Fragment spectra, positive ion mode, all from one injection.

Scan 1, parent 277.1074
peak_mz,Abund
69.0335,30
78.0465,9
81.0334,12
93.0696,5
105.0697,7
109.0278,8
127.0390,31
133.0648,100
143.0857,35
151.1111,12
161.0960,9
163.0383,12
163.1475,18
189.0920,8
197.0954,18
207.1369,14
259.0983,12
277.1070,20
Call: Ion formula C15H17O5+; adduct and structure open.
Fragment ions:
277.1070 precursor
197.0954 C14H13O+ loss of CH4O4
163.0383 C9H7O3+
161.0960 C11H13O+
143.0857 C11H11+
133.0648 C9H9O+
127.0390 C6H7O3+
109.0278 C6H5O2+
105.0697 C8H9+
93.0696 C7H9+
81.0334 C5H5O+
69.0335 C4H5O+
Chance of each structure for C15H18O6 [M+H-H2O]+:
OC1OC2COC(C=Cc3ccccc3)OC2C(O)C1O 9%
C=Cc1ccc(C2OCC3OC(O)C(O)C(O)C3O2)cc1 8%
other 83%

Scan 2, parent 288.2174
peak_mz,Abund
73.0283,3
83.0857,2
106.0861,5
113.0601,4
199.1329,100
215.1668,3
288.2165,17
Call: Ion formula C15H30NO4+; adduct and structure open.
Fragment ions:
288.2165 precursor
199.1329 C11H19O3+ loss of C4H11NO
106.0861 C4H12NO2+

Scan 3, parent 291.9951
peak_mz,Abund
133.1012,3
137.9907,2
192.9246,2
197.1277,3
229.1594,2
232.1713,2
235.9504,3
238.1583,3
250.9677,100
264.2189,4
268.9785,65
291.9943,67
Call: No annotation.

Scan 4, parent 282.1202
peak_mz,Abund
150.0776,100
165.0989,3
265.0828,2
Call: Ion formula C11H16N5O4+; adduct and structure open.
Fragment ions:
150.0776 C6H8N5+

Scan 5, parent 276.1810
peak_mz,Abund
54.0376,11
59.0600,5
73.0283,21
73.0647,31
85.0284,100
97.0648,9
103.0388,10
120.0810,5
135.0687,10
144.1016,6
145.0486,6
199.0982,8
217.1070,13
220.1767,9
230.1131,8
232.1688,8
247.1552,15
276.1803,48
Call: Lipid: CAR 6:0;O (C13H25NO5, [M+H]+).
Fragment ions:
276.1803 precursor
217.1070 C10H17O5+ loss of C3H9N
145.0486 C6H9O4+
144.1016 C7H14NO2+
120.0810 C8H10N+
103.0388 C4H7O3+
97.0648 C6H9O+
85.0284 C4H5O2+
73.0647 C4H9O+
73.0283 C3H5O2+

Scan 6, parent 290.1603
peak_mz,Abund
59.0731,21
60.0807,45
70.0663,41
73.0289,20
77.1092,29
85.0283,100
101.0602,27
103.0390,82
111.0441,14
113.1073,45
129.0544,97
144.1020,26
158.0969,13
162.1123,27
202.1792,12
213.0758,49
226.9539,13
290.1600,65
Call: Level 3: CAR 6:1;O2 | C13H23NO6 | [M+H]+.
Fragment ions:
290.1600 precursor
213.0758 C10H13O5+ loss of C3H11NO
202.1792 C11H24NO2+ loss of C2O4
162.1123 C7H16NO3+
158.0969 C11H12N+
144.1020 C7H14NO2+
129.0544 C6H9O3+
111.0441 C6H7O2+
103.0390 C4H7O3+
101.0602 C5H9O2+
85.0283 C4H5O2+
73.0289 C3H5O2+
60.0807 C3H10N+

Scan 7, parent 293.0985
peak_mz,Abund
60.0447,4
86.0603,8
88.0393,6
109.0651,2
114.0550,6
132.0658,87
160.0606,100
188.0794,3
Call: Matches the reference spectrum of EDTA. Formula C10H16N2O8, ion [M+H]+, structure O=C(O)CN(CCN(CC(=O)O)CC(=O)O)CC(=O)O. Class: Organic acids and derivatives > Carboxylic acids and derivatives. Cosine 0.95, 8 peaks.
Fragment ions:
160.0606 C6H10NO4+
132.0658 C5H10NO3+
114.0550 C5H8NO2+
88.0393 C3H6NO2+
86.0603 C4H8NO+
60.0447 C2H6NO+

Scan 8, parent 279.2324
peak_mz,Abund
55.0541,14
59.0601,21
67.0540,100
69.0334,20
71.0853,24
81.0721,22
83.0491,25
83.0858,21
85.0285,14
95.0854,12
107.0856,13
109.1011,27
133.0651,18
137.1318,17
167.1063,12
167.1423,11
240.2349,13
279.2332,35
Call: Ion formula C18H31O2+; adduct and structure open.
Fragment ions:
279.2332 precursor
167.1423 C11H19O+
167.1063 C10H15O2+
137.1318 C10H17+
133.0651 C9H9O+
109.1011 C8H13+
107.0856 C8H11+
95.0854 C7H11+
85.0285 C4H5O2+
83.0858 C6H11+
83.0491 C5H7O+
71.0853 C5H11+
69.0334 C4H5O+
67.0540 C5H7+
55.0541 C4H7+

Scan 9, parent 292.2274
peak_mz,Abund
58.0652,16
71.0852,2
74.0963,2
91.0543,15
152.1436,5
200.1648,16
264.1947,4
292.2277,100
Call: Ion C18H30NO2+, likely [M]+ of C18H30NO2; structure open. Likely class: Benzene and substituted derivatives.
Fragment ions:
292.2277 precursor
264.1947 C16H26NO2+ loss of C2H4
200.1648 C11H22NO2+ loss of C7H8
152.1436 C10H18N+
91.0543 C7H7+
74.0963 C4H12N+
71.0852 C5H11+
58.0652 C3H8N+
Chance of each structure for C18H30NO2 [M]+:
C[N+](C)(CCCCCCCCC(=O)O)Cc1ccccc1 (in silico) 13%
other 87%

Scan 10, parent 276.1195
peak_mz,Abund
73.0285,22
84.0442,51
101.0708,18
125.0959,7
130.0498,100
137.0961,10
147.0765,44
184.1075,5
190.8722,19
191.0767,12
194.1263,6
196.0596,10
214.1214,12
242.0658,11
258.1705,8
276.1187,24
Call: Ion formula C10H18N3O6+; adduct and structure open. Likely class: Carboxylic acids and derivatives.
Fragment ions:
276.1187 precursor
196.0596 C9H10NO4+ loss of CH8N2O2
184.1075 C8H14N3O2+ loss of C2H4O4
147.0765 C5H11N2O3+
137.0961 C9H13O+
130.0498 C5H8NO3+
125.0959 C8H13O+
101.0708 C4H9N2O+
84.0442 C4H6NO+
73.0285 C3H5O2+

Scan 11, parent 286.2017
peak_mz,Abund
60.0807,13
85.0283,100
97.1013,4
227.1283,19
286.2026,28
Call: Ion formula C15H28NO4+; adduct and structure open.
Fragment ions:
286.2026 precursor
227.1283 C12H19O4+ loss of C3H9N
85.0283 C4H5O2+
60.0807 C3H10N+

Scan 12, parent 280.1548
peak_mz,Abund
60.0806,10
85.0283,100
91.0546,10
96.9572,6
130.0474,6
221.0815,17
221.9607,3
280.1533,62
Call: Ion formula C15H22NO4+; adduct and structure open. Likely class: Fatty Acyls.
Fragment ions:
280.1533 precursor
221.0815 C12H13O4+ loss of C3H9N
91.0546 C7H7+
85.0283 C4H5O2+
60.0806 C3H10N+

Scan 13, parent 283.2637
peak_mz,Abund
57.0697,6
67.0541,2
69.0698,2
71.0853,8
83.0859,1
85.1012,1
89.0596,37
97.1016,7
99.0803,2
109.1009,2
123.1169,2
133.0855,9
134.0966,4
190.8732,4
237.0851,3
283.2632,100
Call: Ion formula C18H35O2+; adduct and structure open.
Fragment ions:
283.2632 precursor
123.1169 C9H15+
109.1009 C8H13+
99.0803 C6H11O+
97.1016 C7H13+
71.0853 C5H11+
69.0698 C5H9+
67.0541 C5H7+
57.0697 C4H9+

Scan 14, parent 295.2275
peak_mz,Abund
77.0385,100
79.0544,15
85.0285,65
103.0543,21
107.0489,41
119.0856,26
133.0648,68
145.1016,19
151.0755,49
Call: Ion formula C18H31O3+; adduct and structure open.
Fragment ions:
151.0755 C9H11O2+
145.1016 C11H13+
133.0648 C9H9O+
119.0856 C9H11+
107.0489 C7H7O+
103.0543 C8H7+
85.0285 C4H5O2+
79.0544 C6H7+
77.0385 C6H5+

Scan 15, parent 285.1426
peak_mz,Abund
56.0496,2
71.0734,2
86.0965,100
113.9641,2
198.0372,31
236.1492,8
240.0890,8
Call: Promethazine, CC(CN1c2ccccc2Sc2ccccc21)N(C)C; C17H20N2S, [M+H]+. No standard was run. Likely class: Benzothiazines.
Fragment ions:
198.0372 C12H8NS+ loss of C5H13N
86.0965 C5H12N+
Chance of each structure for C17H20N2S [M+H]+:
Promethazine, CC(CN1c2ccccc2Sc2ccccc21)N(C)C 93%
Isopromethazine, CC(CN(C)C)N1c2ccccc2Sc2ccccc21 3%
other 4%

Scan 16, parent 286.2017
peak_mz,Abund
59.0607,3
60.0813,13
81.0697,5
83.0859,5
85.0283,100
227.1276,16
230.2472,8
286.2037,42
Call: Fragments are those of a acylcarnitine. Mass fits CAR 8:1, C15H27NO4, as [M+H]+.
Fragment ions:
286.2037 precursor
227.1276 C12H19O4+ loss of C3H9N
85.0283 C4H5O2+
83.0859 C6H11+
81.0697 C6H9+
60.0813 C3H10N+

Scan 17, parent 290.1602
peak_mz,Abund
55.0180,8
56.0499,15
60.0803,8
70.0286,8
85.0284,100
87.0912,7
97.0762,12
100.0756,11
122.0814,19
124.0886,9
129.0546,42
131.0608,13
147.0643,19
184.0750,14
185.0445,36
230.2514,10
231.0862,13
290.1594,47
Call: Fragments are those of a acylcarnitine. Mass fits CAR 6:1;O2, C13H23NO6, as [M+H]+.
Fragment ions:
290.1594 precursor
231.0862 C10H15O6+ loss of C3H9N
147.0643 C6H11O4+
129.0546 C6H9O3+
122.0814 C4H12NO3+
100.0756 C5H10NO+
85.0284 C4H5O2+
70.0286 C3H4NO+
60.0803 C3H10N+
56.0499 C3H6N+
55.0180 C3H3O+

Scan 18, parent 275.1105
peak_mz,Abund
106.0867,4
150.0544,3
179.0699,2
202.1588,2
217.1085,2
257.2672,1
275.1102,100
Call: No annotation.

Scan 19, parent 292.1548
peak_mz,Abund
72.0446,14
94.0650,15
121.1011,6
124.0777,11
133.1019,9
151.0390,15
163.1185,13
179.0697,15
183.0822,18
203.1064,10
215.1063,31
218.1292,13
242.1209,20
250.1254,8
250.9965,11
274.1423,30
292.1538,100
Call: Ion formula C16H22NO4+; adduct and structure open.
Fragment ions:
292.1538 precursor
218.1292 C14H18O2+•
215.1063 C14H15O2+ loss of C2H7NO2
203.1064 C13H15O2+ loss of C3H7NO2
179.0697 C10H11O3+
151.0390 C8H7O3+
133.1019 C10H13+
121.1011 C9H13+
94.0650 C6H8N+
72.0446 C3H6NO+

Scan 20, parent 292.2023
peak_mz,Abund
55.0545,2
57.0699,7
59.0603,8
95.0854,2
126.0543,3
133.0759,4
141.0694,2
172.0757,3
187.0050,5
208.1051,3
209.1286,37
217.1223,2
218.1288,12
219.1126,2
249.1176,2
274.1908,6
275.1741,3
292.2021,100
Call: Ion C16H26N3O2+, likely [M+H]+ of C16H25N3O2; structure open.
Fragment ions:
292.2021 precursor
275.1741 C16H23N2O2+ loss of NH3
274.1908 C16H24N3O+ loss of H2O
219.1126 C12H15N2O2+ loss of C4H11N
218.1288 C12H16N3O+ loss of C4H10O
217.1223 C14H17O2+ loss of C2H9N3
209.1286 C11H17N2O2+ loss of C5H9N
141.0694 C11H9+
133.0759 C8H9N2+
126.0543 C6H8NO2+
95.0854 C7H11+
59.0603 C2H7N2+
57.0699 C4H9+
55.0545 C4H7+

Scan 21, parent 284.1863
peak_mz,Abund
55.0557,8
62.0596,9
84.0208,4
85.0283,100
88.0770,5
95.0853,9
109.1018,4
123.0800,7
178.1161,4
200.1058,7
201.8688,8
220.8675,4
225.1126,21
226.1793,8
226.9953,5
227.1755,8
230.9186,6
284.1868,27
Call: Ion formula C15H26NO4+; adduct and structure open. Likely class: Fatty Acyls.
Fragment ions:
284.1868 precursor
226.1793 C13H24NO2+ loss of C2H2O2
225.1126 C12H17O4+ loss of C3H9N
123.0800 C8H11O+
109.1018 C8H13+
95.0853 C7H11+
85.0283 C4H5O2+
62.0596 C2H8NO+

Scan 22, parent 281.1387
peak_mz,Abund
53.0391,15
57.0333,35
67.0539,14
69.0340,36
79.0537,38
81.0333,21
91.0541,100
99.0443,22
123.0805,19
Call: Ion formula C15H21O5+; adduct and structure open.
Fragment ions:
123.0805 C8H11O+
99.0443 C5H7O2+
91.0541 C7H7+
81.0333 C5H5O+
79.0537 C6H7+
69.0340 C4H5O+
67.0539 C5H7+
57.0333 C3H5O+
53.0391 C4H5+
Chance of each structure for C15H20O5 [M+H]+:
CC1(C)OC2COC(OCc3ccccc3)C(O)C2O1 30%
CC1(C)OC2C(CO)OC(OCc3ccccc3)C2O1 5%
other 65%

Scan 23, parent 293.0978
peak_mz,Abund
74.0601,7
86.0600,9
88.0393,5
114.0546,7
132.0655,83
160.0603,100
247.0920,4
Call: EDTA, C10H16N2O8, [M+H]+, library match (level 2). SMILES O=C(O)CN(CCN(CC(=O)O)CC(=O)O)CC(=O)O. Belongs to Carboxylic acids and derivatives.
Fragment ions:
247.0920 C9H15N2O6+ loss of CH2O2
160.0603 C6H10NO4+
132.0655 C5H10NO3+
114.0546 C5H8NO2+
88.0393 C3H6NO2+
86.0600 C4H8NO+
74.0601 C3H8NO+

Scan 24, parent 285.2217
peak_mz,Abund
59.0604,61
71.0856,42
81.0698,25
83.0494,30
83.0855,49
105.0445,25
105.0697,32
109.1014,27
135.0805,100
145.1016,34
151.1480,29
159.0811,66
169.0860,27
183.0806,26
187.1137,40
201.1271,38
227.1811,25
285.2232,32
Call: Ion formula C20H29O+; adduct and structure open.
Fragment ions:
285.2232 precursor
201.1271 C14H17O+ loss of C6H12
159.0811 C11H11O+
151.1480 C11H19+
145.1016 C11H13+
135.0805 C9H11O+
109.1014 C8H13+
105.0697 C8H9+
83.0855 C6H11+
83.0494 C5H7O+
81.0698 C6H9+
71.0856 C5H11+

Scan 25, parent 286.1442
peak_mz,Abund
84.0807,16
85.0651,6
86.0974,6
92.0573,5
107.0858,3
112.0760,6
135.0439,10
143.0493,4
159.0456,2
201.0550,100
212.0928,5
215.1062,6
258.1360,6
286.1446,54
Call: Formula C17H19NO3, ion [M+H]+. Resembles Piperine (O=C(C=CC=Cc1ccc2c(c1)OCO2)N1CCCCC1) but not peak for peak; possibly an isomer. Class: Alkaloids and derivatives. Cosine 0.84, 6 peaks.
Fragment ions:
286.1446 precursor
201.0550 C12H9O3+ loss of C5H11N
143.0493 C10H7O+
135.0439 C8H7O2+
112.0760 C6H10NO+
86.0974 C5H12N+
84.0807 C5H10N+

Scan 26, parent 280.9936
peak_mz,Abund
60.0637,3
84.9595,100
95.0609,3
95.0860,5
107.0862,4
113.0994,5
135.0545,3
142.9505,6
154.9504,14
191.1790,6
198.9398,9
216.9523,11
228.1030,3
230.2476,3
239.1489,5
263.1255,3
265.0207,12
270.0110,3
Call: Not annotated.

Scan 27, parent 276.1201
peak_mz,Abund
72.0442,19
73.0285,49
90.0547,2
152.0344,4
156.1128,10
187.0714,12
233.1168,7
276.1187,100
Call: Ion formula C10H18N3O6+; adduct and structure open.
Fragment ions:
276.1187 precursor
187.0714 C7H11N2O4+ loss of C3H7NO2
156.1128 C7H14N3O+
152.0344 C7H6NO3+
90.0547 C3H8NO2+
73.0285 C3H5O2+
72.0442 C3H6NO+

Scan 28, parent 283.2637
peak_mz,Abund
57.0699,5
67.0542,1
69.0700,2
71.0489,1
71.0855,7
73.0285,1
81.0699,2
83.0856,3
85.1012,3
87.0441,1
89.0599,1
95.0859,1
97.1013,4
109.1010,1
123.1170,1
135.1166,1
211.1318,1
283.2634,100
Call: Ion formula C18H35O2+; adduct and structure open.
Fragment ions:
283.2634 precursor
135.1166 C10H15+
123.1170 C9H15+
109.1010 C8H13+
97.1013 C7H13+
95.0859 C7H11+
87.0441 C4H7O2+
85.1012 C6H13+
83.0856 C6H11+
81.0699 C6H9+
73.0285 C3H5O2+
71.0855 C5H11+
71.0489 C4H7O+
69.0700 C5H9+
67.0542 C5H7+
57.0699 C4H9+
Chance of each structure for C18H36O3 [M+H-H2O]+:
2-Hydroxyethyl palmitate, CCCCCCCCCCCCCCCC(=O)OCCO 28%
other 72%

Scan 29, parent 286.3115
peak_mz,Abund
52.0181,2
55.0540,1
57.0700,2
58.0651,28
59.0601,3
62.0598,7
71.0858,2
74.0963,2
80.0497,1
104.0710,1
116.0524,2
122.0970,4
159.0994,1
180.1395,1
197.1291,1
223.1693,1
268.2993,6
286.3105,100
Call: Ion C18H40NO+, likely [M+H]+ of C18H39NO; structure open.
Fragment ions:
286.3105 precursor
268.2993 C18H38N+ loss of H2O
74.0963 C4H12N+
71.0858 C5H11+
62.0598 C2H8NO+
58.0651 C3H8N+
57.0700 C4H9+
55.0540 C4H7+
